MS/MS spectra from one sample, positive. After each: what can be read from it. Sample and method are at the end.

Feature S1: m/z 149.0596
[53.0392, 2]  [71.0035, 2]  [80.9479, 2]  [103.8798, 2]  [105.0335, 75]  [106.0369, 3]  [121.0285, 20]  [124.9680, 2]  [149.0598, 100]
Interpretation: Peaks explained: 121.0285 C7H5O2+, 105.0335 C7H5O+. Ion formula C9H9O2+; adduct and structure open. Estimated probability 0.98. tR 147 s.
Structure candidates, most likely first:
- 2-Hydroxyethyl benzoate, O=C(OCCO)c1ccccc1 as [M+H-H2O]+: 0.21
- Vinyl benzoate, C=COC(=O)c1ccccc1 as [M+H]+: 0.05
- Cinnamic acid, O=C(O)C=Cc1ccccc1 as [M+H]+: 0.04
- something else: 0.70

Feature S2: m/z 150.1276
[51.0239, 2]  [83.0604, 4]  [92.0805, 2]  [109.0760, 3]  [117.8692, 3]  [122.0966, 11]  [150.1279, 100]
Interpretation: Peaks explained: 122.0966 C8H12N+, 51.0239 C4H3+. Ion formula C10H16N+; adduct and structure open. Estimated probability 1.00. tR 244 s.

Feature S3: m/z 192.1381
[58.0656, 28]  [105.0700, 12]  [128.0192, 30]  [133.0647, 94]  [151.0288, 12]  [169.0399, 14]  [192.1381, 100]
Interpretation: Main product ions: 133.0647 C9H9O+, 58.0656 C3H8N+. Ion formula C12H18NO+; adduct and structure open. Estimated probability 0.91. tR 593 s.
Structure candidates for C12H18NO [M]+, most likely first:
- (4-acetylphenyl)methyl-trimethylazanium, CC(=O)c1ccc(C[N+](C)(C)C)cc1: 0.30
- something else: 0.70

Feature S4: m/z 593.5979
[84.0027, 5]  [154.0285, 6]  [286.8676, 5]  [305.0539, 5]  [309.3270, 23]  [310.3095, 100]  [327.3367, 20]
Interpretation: Fragment formulas: 310.3095 C20H40NO+, 309.3270 C20H41N2+. C38H77N2O2+; most likely C38H76N2O2 as [M+H]+. No structure assigned. Class: Fatty Acyls. Estimated probability 0.98. tR 660 s.
Structure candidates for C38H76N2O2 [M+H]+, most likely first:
- CCCCCCCCCCCCCCCCCC(=O)NCCNC(=O)CCCCCCCCCCCCCCCCC: 0.57
- something else: 0.43

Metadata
Acquired on: Q Exactive
This injection: run type: blank
Title: ONR Primary - Rat - fecal
Tags: ONR, Stool, metabolomics, sleep, GNPS
